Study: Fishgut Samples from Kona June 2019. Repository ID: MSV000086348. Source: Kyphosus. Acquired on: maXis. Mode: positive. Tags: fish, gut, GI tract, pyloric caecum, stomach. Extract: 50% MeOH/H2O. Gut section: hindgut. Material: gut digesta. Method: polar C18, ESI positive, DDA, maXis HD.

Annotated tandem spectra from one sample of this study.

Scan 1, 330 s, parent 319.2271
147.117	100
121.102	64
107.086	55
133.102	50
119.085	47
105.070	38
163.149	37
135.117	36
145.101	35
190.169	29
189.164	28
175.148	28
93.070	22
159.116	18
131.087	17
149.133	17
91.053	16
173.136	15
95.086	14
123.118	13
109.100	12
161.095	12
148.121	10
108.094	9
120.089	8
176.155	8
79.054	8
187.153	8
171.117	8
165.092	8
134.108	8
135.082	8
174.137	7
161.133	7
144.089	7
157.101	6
C20H31O3+; most likely C20H30O3 as [M+H]+. No structure assigned.
Ranked candidates for C20H30O3 [M+H]+: CC1=CC(=O)C(=O)C(C)CC(CO)C(C)CC2C=C(C)C2CC1 0.10; other 0.90
Annotated peaks: 79.054: C6H7+; 91.053: C7H7+; 93.070: C7H9+; 95.086: C7H11+; 105.070: C8H9+; 107.086: C8H11+; 109.100: C8H13+; 119.085: C9H11+; 121.102: C9H13+; 123.118: C9H15+; 133.102: C10H13+; 135.117: C10H15+; 145.101: C11H13+; 147.117: C11H15+; 149.133: C11H17+; 157.101: C12H13+; 161.095: C11H13O+; 161.133: C12H17+; 163.149: C12H19+; 165.092: C10H13O2+; 171.117: C13H15+; 175.148: C13H19+; 189.164: C14H21+

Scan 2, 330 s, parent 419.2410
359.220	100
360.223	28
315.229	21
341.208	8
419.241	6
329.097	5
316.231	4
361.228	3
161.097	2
C22H36NaO6+; most likely C22H36O6 as [M+Na]+. No structure assigned.
Annotated peaks: 315.229: C19H32NaO2+; 341.208: C20H30NaO3+; 359.220: C20H32NaO4+; 419.241: C22H36NaO6+ precursor

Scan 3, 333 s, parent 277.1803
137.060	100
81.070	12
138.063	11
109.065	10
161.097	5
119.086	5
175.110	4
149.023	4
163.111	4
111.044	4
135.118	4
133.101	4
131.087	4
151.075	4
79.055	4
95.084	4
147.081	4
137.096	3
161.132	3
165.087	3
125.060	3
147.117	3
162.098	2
The ion is C17H25O3+.
Annotated peaks: 81.070: C6H9+; 109.065: C7H9O+; 111.044: C6H7O2+; 119.086: C9H11+; 133.101: C10H13+; 135.118: C10H15+; 137.060: C8H9O2+; 149.023: C8H5O3+; 161.097: C11H13O+; 163.111: C11H15O+

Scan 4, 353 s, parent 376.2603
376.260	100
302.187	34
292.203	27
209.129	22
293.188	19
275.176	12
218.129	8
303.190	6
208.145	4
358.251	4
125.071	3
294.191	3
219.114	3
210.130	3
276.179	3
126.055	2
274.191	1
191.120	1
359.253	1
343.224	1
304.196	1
The ion is C21H34N3O3+.
Annotated peaks: 125.071: C6H9N2O+; 126.055: C6H8NO2+; 208.145: C11H18N3O+; 209.129: C11H17N2O2+; 218.129: C12H16N3O+; 274.191: C16H24N3O+; 275.176: C16H23N2O2+; 292.203: C16H26N3O2+; 293.188: C16H25N2O3+; 302.187: C17H24N3O2+; 358.251: C21H32N3O2+; 376.260: C21H34N3O3+ precursor

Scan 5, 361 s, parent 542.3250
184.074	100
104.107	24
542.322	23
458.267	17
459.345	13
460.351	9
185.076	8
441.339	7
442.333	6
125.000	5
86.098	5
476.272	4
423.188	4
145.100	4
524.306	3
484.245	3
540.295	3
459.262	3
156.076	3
Fragments are those of a lysophosphatidylcholine. Mass fits LPC 20:5, C28H48NO7P, as [M+H]+. Double-bond position and branching are not determined.
Annotated peaks: 104.107: C5H14NO+; 125.000: C2H6O4P+; 184.074: C5H15NO4P+; 442.333: C28H44NO3+; 458.267: C23H41NO6P+; 542.322: C28H49NO7P+ precursor

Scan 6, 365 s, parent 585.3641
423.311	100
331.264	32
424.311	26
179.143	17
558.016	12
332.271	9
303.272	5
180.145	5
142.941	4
The ion is C31H53O10+.
Annotated peaks: 179.143: C12H19O+; 331.264: C22H35O2+; 423.311: C25H43O5+

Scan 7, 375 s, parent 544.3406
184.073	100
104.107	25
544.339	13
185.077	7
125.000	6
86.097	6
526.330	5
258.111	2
[M+H]+ of LPC 20:4, C28H50NO7P (rule-based lipid annotation).
Annotated peaks: 86.097: C5H12N+; 104.107: C5H14NO+; 125.000: C2H6O4P+; 184.073: C5H15NO4P+; 526.330: C28H49NO6P+; 544.339: C28H51NO7P+ precursor

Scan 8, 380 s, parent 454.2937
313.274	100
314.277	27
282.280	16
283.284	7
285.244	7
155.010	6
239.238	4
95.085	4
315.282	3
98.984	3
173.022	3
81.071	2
Lipid: LPE 16:0 (C21H44NO7P, [M+H]+).
Annotated peaks: 155.010: C3H8O5P+; 282.280: C18H36NO+; 285.244: C17H33O3+; 313.274: C19H37O3+
